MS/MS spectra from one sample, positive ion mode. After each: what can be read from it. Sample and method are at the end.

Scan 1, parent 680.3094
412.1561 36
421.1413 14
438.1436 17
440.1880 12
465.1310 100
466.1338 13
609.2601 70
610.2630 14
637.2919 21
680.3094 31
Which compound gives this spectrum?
Unknown. Observed at 457 s.

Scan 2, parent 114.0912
68.0496 1 C4H6N+ loss of C2H6O
69.0335 13 C4H5O+ loss of C2H7N
69.0699 5 C5H9+ loss of CH3NO
70.0368 1
72.0807 2 C4H10N+ loss of C2H2O
79.0542 5 C6H7+ loss of H2O + NH3
86.0601 1 C4H8NO+ loss of C2H4
96.0806 4 C6H10N+ loss of H2O
97.0648 2 C6H9O+ loss of NH3
114.0912 100 C6H12NO+ (precursor)
What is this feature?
Ion formula C6H12NO+; adduct and structure open. (p = 1.00). Observed at 457 s.

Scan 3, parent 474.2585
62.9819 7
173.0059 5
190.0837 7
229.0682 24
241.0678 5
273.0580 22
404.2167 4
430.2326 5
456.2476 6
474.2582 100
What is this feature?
No confident match or formula. Observed at 457 s.

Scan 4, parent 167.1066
79.0542 9 C6H7+ loss of C4H8O2
81.0698 6 C6H9+ loss of C4H6O2
84.9596 11
93.0698 10 C7H9+ loss of C3H6O2
97.0647 6 C6H9O+ loss of C4H6O
107.0854 7 C8H11+ loss of C2H4O2
121.1010 11 C9H13+ loss of CH2O2
125.0596 12 C7H9O2+ loss of C3H6
149.0961 6 C10H13O+ loss of H2O
167.1064 100 C10H15O2+ (precursor)
Best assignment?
Ion formula C10H15O2+; adduct and structure open. (p = 0.99). Observed at 458 s.

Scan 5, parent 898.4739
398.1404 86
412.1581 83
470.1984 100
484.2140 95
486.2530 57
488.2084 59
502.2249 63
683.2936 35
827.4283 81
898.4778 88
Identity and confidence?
Unknown. Observed at 458 s.

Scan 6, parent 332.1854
81.0698 11 C6H9+
102.0548 12 C4H8NO2+
107.0854 14 C8H11+
152.0340 26 C7H6NO3+
163.1479 55 C12H19+
170.0445 17 C7H8NO4+
188.0552 52
304.1901 33 C18H26NO3+ loss of CO
314.1746 12 C19H24NO3+ loss of H2O
332.1850 100 C19H26NO4+ (precursor)
Identity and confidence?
Ion formula C19H26NO4+; adduct and structure open. (p = 1.00). Observed at 459 s.

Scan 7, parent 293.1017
201.0907 7 C13H13O2+ loss of C2H4O4
211.0753 4 C14H11O2+ loss of CH6O4
213.0908 5 C14H13O2+ loss of CH4O4
229.0856 24 C14H13O3+ loss of CH2O2 + H2O
231.1013 4 C14H15O3+ loss of CH2O3
239.0698 7 C15H11O3+ loss of 3 H2O
257.0805 100 C15H13O4+ loss of 2 H2O
258.0839 9
275.0911 32 C15H15O5+ loss of H2O
Annotation?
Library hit: Altenuene; C15H16O6; [M+H]+; COc1cc(O)c2c(c1)C1=CC(O)C(O)CC1(C)OC2=O. Observed at 460 s.

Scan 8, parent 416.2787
156.1017 32 C8H14NO2+
161.1323 14 C12H17+
168.1017 30 C9H14NO2+
200.0915 97 C9H14NO4+
214.1071 12 C10H16NO4+
326.2108 15 C21H28NO2+ loss of C4H10O2
344.2213 15 C21H30NO3+ loss of C4H8O
380.2579 19 C25H34NO2+ loss of 2 H2O
398.2682 100 C25H36NO3+ loss of H2O
399.2714 18
Annotation?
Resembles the [M+H]+ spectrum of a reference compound (CCC(C)c1c(O)c(C(=O)C2C3C(C)CC(C)CC3C=CC2C2(C)OC2C)c(O)n1C, m/z 430.2952); the precursor differs by -CH2. (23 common, 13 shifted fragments) That gives C25H37NO4 ([M+H]+). Most simply one CH2 fewer (demethylated form or lower homolog), position undetermined. The link is tentative. Observed at 461 s.

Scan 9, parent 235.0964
57.0701 22 C4H9+
161.0958 18 C11H13O+ loss of C2H2O3
175.0751 30 C11H11O2+ loss of C2H4O2
179.1064 35 C11H15O2+ loss of C2O2
185.0595 14 C12H9O2+ loss of CH6O2
189.0908 36 C12H13O2+ loss of CH2O2
191.0700 46 C11H11O3+ loss of C2H4O
193.0492 16 C10H9O4+ loss of C3H6
217.0855 82 C13H13O3+ loss of H2O
235.0961 100 C13H15O4+ (precursor)
What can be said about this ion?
Ion C13H15O4+, likely [M+H]+ of C13H14O4; structure open. (p = 0.84). Observed at 461 s.

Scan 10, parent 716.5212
57.0701 8 C4H9+
67.0543 7 C5H7+
71.0855 7 C5H11+
81.0698 10 C6H9+
95.0854 11 C7H11+
282.2787 19 C18H36NO+
306.2787 100 C20H36NO+
307.2818 12
313.2733 20 C19H37O3+
575.5023 23 C37H67O4+
What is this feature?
Lipid PE 34:2 (C39H74NO8P, [M+H]+); chains and positions are not fixed. (p = 0.95). Observed at 461 s.

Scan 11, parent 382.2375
81.0698 10 C6H9+
98.0237 10 C4H4NO2+
178.0859 11 C10H12NO2+
239.1789 15 C18H23+
296.1638 10 C19H22NO2+ loss of C5H10O
302.1743 12 C18H24NO3+ loss of C6H8
314.1746 20 C19H24NO3+ loss of C5H8
338.2108 16 C22H28NO2+ loss of C2H4O
340.1898 10 C21H26NO3+ loss of C3H6
382.2364 100 C24H32NO3+ (precursor)
Best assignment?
Ion formula C24H32NO3+; adduct and structure open. (p = 1.00). Observed at 461 s.

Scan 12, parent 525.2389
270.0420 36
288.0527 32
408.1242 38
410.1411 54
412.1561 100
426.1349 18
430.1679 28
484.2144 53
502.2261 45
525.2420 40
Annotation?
Not annotated. Observed at 461 s.

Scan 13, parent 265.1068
81.0698 7 C6H9+
83.0490 14 C5H7O+
95.0854 10 C7H11+
139.0388 53 C7H7O3+
139.0752 8 C8H11O2+
168.0779 100 C9H12O3+•
191.1065 7 C12H15O2+ loss of C2H2O3
203.1063 47 C13H15O2+ loss of CH2O3
247.0959 17 C14H15O4+ loss of H2O
265.1066 76 C14H17O5+ (precursor)
What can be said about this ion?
Ion formula C14H17O5+; adduct and structure open. (p = 1.00). Observed at 461 s.

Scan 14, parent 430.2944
161.1322 10 C12H17+
170.1173 30 C9H16NO2+
182.1173 26 C10H16NO2+
214.1071 100 C10H16NO4+
340.2264 11 C22H30NO2+ loss of C4H10O2
358.2372 13 C22H32NO3+ loss of C4H8O
394.2732 17 C26H36NO2+ loss of 2 H2O
412.2838 82 C26H38NO3+ loss of H2O
413.2872 15
430.2943 11 C26H40NO4+ (precursor)
Best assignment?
[M+H]+ of C26H39NO4; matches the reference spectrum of CCC(C)c1c(O)c(C(=O)C2C3C(C)CC(C)CC3C=CC2C2(C)OC2C)c(O)n1C. Observed at 463 s.

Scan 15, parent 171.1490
72.0443 35 C3H6NO+ loss of C6H13N
83.0854 10 C6H11+ loss of C3H8N2O
84.0443 11 C4H6NO+ loss of C5H13N
89.0708 66 C3H9N2O+ loss of C6H10
107.0853 6 C8H11+ loss of CH8N2O
111.0439 4
125.0595 5
130.0497 16
153.0907 4
171.1489 100 C9H19N2O+ (precursor)
Annotation?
Ion C9H19N2O+, likely [M+H]+ of C9H18N2O; structure open. (p = 0.94). Observed at 464 s.
Structure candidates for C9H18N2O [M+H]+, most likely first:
3-Cyclohexyl-1,1-dimethylurea, CN(C)C(=O)NC1CCCCC1: 14%
none of these: 86%

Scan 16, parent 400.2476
84.0443 14 C4H6NO+
105.0698 22 C8H9+
107.0854 19 C8H11+
145.1010 30 C11H13+
159.1167 14 C12H15+
178.0861 17 C10H12NO2+
196.0967 39 C10H14NO3+
201.1636 100 C15H21+
382.2350 19
400.2455 38 C24H34NO4+ (precursor)
What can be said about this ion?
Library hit: Altersetin; C24H33NO4; [M+H]+; CC=CC=CC1C=CC2CC(C)CCC2C1(C)C(O)=C1C(=O)C(C(C)O)N=C1O. Could also be CC=CC=CC1C=CC2CC(C)CCC2C1(C)C(=O)c1c(O)[nH]c(C(C)O)c1O. Observed at 464 s.

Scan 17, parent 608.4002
58.0654 21 C3H8N+
100.1120 16 C6H14N+
114.0549 34 C5H8NO2+
157.0970 37 C7H13N2O2+
194.1174 100 C11H16NO2+
412.1566 17
453.3065 65 C23H41N4O5+
465.1313 29
481.3011 38 C24H41N4O6+
608.4011 22 C31H54N5O7+ (precursor)
Best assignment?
Ion C31H54N5O7+, likely [M+H]+ of C31H53N5O7; structure open. (p = 0.99). Observed at 465 s.
Structure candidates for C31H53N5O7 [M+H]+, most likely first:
CCC(C)C1NC(=O)C2CCCN2C(=O)C(C(C)CC)OC(=O)CCNC(=O)C(C)N(C)C(=O)C(C(C)CC)N(C)C1=O: 7%
CCC(C)C1N=C(O)C2CCCN2C(=O)C(CC(C)C)OC(=O)CCN=C(O)C(C)N(C)C(=O)C(C(C)CC)N(C)C1=O: 6%
none of these: 87%

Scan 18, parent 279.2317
67.0543 67 C5H7+
69.0698 16 C5H9+
81.0698 100 C6H9+
95.0855 98 C7H11+
107.0855 18 C8H11+
109.1011 51 C8H13+
123.1167 34 C9H15+
137.1323 18 C10H17+
149.0232 52
279.2307 61 C18H31O2+ (precursor)
Best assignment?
Ion formula C18H31O2+; adduct and structure open. (p = 1.00). Observed at 466 s.

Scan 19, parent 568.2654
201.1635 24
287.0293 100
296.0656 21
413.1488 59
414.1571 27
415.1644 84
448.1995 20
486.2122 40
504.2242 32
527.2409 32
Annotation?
Unknown. Observed at 467 s.

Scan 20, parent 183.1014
55.0544 3 C4H7+
111.0439 9 C6H7O2+ loss of C4H8O
123.0438 12 C7H7O2+ loss of C3H8O
123.0802 4 C8H11O+ loss of C2H4O2
125.0595 6 C7H9O2+ loss of C3H6O
139.0751 6 C8H11O2+ loss of C2H4O
141.0544 3 C7H9O3+ loss of C3H6
165.0907 9 C10H13O2+ loss of H2O
167.0699 3 C9H11O3+ loss of CH4
183.1013 100 C10H15O3+ (precursor)
Best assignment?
Ion formula C10H15O3+; adduct and structure open. (p = 1.00). Observed at 468 s.

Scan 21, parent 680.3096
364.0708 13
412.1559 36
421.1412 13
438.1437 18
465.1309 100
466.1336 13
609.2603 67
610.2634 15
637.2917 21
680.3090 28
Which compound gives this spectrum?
Unassigned. Observed at 468 s.

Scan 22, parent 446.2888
105.0697 19 C8H9+
119.0854 14 C9H11+
161.1322 60 C12H17+
168.1019 21 C9H14NO2+
170.1171 18 C9H16NO2+
189.1273 14 C13H17O+
214.1070 100 C10H16NO4+
356.2210 14 C22H30NO3+ loss of C4H10O2
410.2695 32 C26H36NO3+ loss of 2 H2O
428.2785 50 C26H38NO4+ loss of H2O
Best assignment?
Ion C26H40NO5+, likely [M+H]+ of C26H39NO5; structure open. (p = 0.95). Observed at 470 s.

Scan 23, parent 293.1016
201.0907 8 C13H13O2+ loss of C2H4O4
211.0751 5 C14H11O2+ loss of CH6O4
213.0907 5 C14H13O2+ loss of CH4O4
229.0855 25 C14H13O3+ loss of CH2O2 + H2O
231.1012 4 C14H15O3+ loss of CH2O3
239.0699 8 C15H11O3+ loss of 3 H2O
257.0804 100 C15H13O4+ loss of 2 H2O
258.0839 8
275.0910 28 C15H15O5+ loss of H2O
What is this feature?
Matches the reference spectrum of Altenuene. Formula C15H16O6, ion [M+H]+, structure c1(O)cc(OC)cc2c1C(=O)OC1(C)CC(O)C(O)C=C21. Observed at 470 s.

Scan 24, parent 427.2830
95.0854 23 C7H11+
105.0698 23 C8H9+
119.0854 19 C9H11+
161.1322 64 C12H17+
168.1017 35
213.1270 28 C15H17O+
214.1071 70
349.2520 90 C25H33O+ loss of C2H6O3
367.2622 100 C25H35O2+ loss of C2H4O2
410.2685 21
Best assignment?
Ion formula C27H39O4+; adduct and structure open. (p = 0.99). Observed at 471 s.

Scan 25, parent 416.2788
156.1017 31 C8H14NO2+
161.1322 14 C12H17+
168.1016 28 C9H14NO2+
200.0915 96 C9H14NO4+
214.1070 16 C10H16NO4+
326.2108 14 C21H28NO2+ loss of C4H10O2
344.2213 15 C21H30NO3+ loss of C4H8O
380.2577 19 C25H34NO2+ loss of 2 H2O
398.2680 100 C25H36NO3+ loss of H2O
399.2714 18
Which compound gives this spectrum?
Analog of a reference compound (CCC(C)c1c(O)c(C(=O)C2C3C(C)CC(C)CC3C=CC2C2(C)OC2C)c(O)n1C); mass difference -14.0157, -CH2. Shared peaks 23, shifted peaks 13. Likely C25H37NO4, observed as [M+H]+. Reads as one CH2 fewer (demethylated form or lower homolog). The formula is firmer than the structure. Observed at 471 s.

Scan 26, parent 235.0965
57.0701 17 C4H9+
161.0958 17 C11H13O+ loss of C2H2O3
175.0751 30 C11H11O2+ loss of C2H4O2
179.1064 28 C11H15O2+ loss of C2O2
185.0594 15 C12H9O2+ loss of CH6O2
189.0907 34 C12H13O2+ loss of CH2O2
191.0700 45 C11H11O3+ loss of C2H4O
193.0493 15 C10H9O4+ loss of C3H6
217.0855 91 C13H13O3+ loss of H2O
235.0961 100 C13H15O4+ (precursor)
Which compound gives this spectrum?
Ion C13H15O4+, likely [M+H]+ of C13H14O4; structure open. (p = 0.84). Observed at 472 s.

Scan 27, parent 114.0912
68.0495 2 C4H6N+ loss of C2H6O
69.0335 11 C4H5O+ loss of C2H7N
69.0699 5 C5H9+ loss of CH3NO
70.0368 2
72.0807 2 C4H10N+ loss of C2H2O
79.0542 4 C6H7+ loss of H2O + NH3
86.0600 1 C4H8NO+ loss of C2H4
96.0806 4 C6H10N+ loss of H2O
97.0647 2 C6H9O+ loss of NH3
114.0912 100 C6H12NO+ (precursor)
Which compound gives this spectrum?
Ion formula C6H12NO+; adduct and structure open. (p = 1.00). Observed at 472 s.

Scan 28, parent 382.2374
81.0698 11 C6H9+
98.0235 9 C4H4NO2+
178.0860 16 C10H12NO2+
239.1789 15 C18H23+
270.1485 10 C17H20NO2+
296.1633 9 C19H22NO2+ loss of C5H10O
302.1747 12 C18H24NO3+ loss of C6H8
314.1744 19 C19H24NO3+ loss of C5H8
338.2111 16 C22H28NO2+ loss of C2H4O
382.2360 100 C24H32NO3+ (precursor)
Which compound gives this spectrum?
Ion formula C24H32NO3+; adduct and structure open. (p = 1.00). Observed at 472 s.

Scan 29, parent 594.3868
58.0653 25 C3H8N+
114.0549 36 C5H8NO2+
157.0968 31 C7H13N2O2+
194.1174 100 C11H16NO2+
212.1279 12 C11H18NO3+
439.2890 15
453.3058 52 C23H41N4O5+
467.2856 11
481.3005 29 C24H41N4O6+
594.3845 27 C30H52N5O7+ (precursor)
Which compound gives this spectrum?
Tentative: Destruxin B (C30H51N5O7, [M+H]+), CCC(C)C1NC(=O)C2CCCN2C(=O)C(CC(C)C)OC(=O)CCNC(=O)C(C)N(C)C(=O)C(C(C)C)N(C)C1=O, or a close isomer. Observed at 473 s.

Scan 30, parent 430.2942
161.1322 10 C12H17+
170.1173 30 C9H16NO2+
182.1174 26 C10H16NO2+
214.1071 100 C10H16NO4+
340.2263 12 C22H30NO2+ loss of C4H10O2
358.2371 14 C22H32NO3+ loss of C4H8O
394.2733 20 C26H36NO2+ loss of 2 H2O
412.2838 94 C26H38NO3+ loss of H2O
413.2871 15
430.2940 14 C26H40NO4+ (precursor)
What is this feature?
[M+H]+ of C26H39NO4; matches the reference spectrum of CCC(C)c1c(O)c(C(=O)C2C3C(C)CC(C)CC3C=CC2C2(C)OC2C)c(O)n1C. Observed at 473 s.

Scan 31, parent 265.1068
81.0698 9 C6H9+
83.0490 17 C5H7O+
95.0853 10 C7H11+
99.0439 8 C5H7O2+
139.0388 56 C7H7O3+
139.0752 9 C8H11O2+
168.0779 100 C9H12O3+•
203.1065 55 C13H15O2+ loss of CH2O3
247.0961 23 C14H15O4+ loss of H2O
265.1066 99 C14H17O5+ (precursor)
Best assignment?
Ion formula C14H17O5+; adduct and structure open. (p = 1.00). Observed at 474 s.

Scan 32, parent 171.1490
72.0443 36 C3H6NO+ loss of C6H13N
83.0855 10 C6H11+ loss of C3H8N2O
84.0443 10 C4H6NO+ loss of C5H13N
89.0708 65 C3H9N2O+ loss of C6H10
107.0854 6 C8H11+ loss of CH8N2O
111.0441 4
125.0596 4
130.0498 16
153.0909 4
171.1489 100 C9H19N2O+ (precursor)
Best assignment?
Ion C9H19N2O+, likely [M+H]+ of C9H18N2O; structure open. (p = 0.94). Observed at 475 s.
Structure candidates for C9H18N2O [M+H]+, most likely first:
3-Cyclohexyl-1,1-dimethylurea, CN(C)C(=O)NC1CCCCC1: 14%
none of these: 86%

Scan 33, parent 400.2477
105.0698 23 C8H9+
107.0854 19 C8H11+
145.1010 30 C11H13+
159.1165 13 C12H15+
178.0860 15 C10H12NO2+
196.0966 39 C10H14NO3+
200.0915 18
201.1635 100 C15H21+
382.2361 17 C24H32NO3+ loss of H2O
400.2470 35 C24H34NO4+ (precursor)
Which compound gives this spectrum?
Tentative: Altersetin (C24H33NO4, [M+H]+), CC=CC=CC1C=CC2CC(C)CCC2C1(C)C(O)=C1C(=O)C(C(C)O)N=C1O, or a close isomer. Could also be CC=CC=CC1C=CC2CC(C)CCC2C1(C)C(=O)c1c(O)[nH]c(C(C)O)c1O. Observed at 475 s.

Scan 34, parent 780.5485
81.0698 10 C6H9+
86.0963 50 C5H12N+
95.0854 9 C7H11+
146.9815 100 C2H5NaO4P+
184.0731 90
575.5019 11
597.4846 30
598.4882 7
721.4755 21 C39H71NaO8P+ loss of C3H9N
780.5487 23 C42H80NNaO8P+ (precursor)
What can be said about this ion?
Ion C42H80NNaO8P+, likely [M+Na]+ of C42H80NO8P; structure open. Likely class: Glycerophospholipids. (p = 0.96). Observed at 475 s.

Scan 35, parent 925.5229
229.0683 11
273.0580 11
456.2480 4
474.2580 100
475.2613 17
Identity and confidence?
Unknown. Observed at 475 s.

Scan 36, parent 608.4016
58.0653 24 C3H8N+
100.1119 16 C6H14N+
114.0548 34 C5H8NO2+
157.0970 37 C7H13N2O2+
194.1174 100 C11H16NO2+
271.1651 15 C13H23N2O4+
453.3065 62 C23H41N4O5+
465.1309 20
481.3013 37 C24H41N4O6+
608.4011 18 C31H54N5O7+ (precursor)
Which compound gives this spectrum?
Ion C31H54N5O7+, likely [M+H]+ of C31H53N5O7; structure open. (p = 0.99). Observed at 476 s.
Structure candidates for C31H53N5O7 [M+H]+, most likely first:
CCC(C)C1NC(=O)C2CCCN2C(=O)C(C(C)CC)OC(=O)CCNC(=O)C(C)N(C)C(=O)C(C(C)CC)N(C)C1=O: 7%
CCC(C)C1N=C(O)C2CCCN2C(=O)C(CC(C)C)OC(=O)CCN=C(O)C(C)N(C)C(=O)C(C(C)CC)N(C)C1=O: 6%
none of these: 87%

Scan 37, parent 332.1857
102.0548 12 C4H8NO2+
109.1012 11 C8H13+
147.1167 11 C11H15+
152.0340 24 C7H6NO3+
163.1479 45 C12H19+
170.0443 14 C7H8NO4+
188.0552 45
304.1900 27 C18H26NO3+ loss of CO
314.1747 12 C19H24NO3+ loss of H2O
332.1850 100 C19H26NO4+ (precursor)
What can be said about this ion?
Ion formula C19H26NO4+; adduct and structure open. (p = 1.00). Observed at 476 s.

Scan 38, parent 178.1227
58.0653 16 C3H8N+
91.0541 9 C7H7+ loss of C4H9NO
95.0490 8 C6H7O+ loss of C5H9N
105.0698 9 C8H9+ loss of C3H7NO
119.0490 37 C8H7O+ loss of C3H9N
133.0647 13 C9H9O+ loss of C2H7N
135.0439 9
137.0596 15
161.0595 16
178.1223 100 C11H16NO+ (precursor)
Best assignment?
Ion formula C11H16NO+; adduct and structure open. (p = 0.96). Observed at 476 s.
Structure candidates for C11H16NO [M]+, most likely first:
(2-formylphenyl)methyl-trimethylazanium, C[N+](C)(C)Cc1ccccc1C=O: 25%
trimethyl(phenacyl)azanium, C[N+](C)(C)CC(=O)c1ccccc1: 4%
(3-formylphenyl)methyl-trimethylazanium, C[N+](C)(C)Cc1cccc(C=O)c1: 3%
none of these: 68%

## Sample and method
Acquired on: Q Exactive
Study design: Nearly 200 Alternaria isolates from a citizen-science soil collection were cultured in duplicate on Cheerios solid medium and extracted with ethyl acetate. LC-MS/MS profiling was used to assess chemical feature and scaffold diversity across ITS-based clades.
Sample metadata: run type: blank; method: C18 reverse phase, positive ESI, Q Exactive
Study: Chemical and Genetic Fungal Diversity
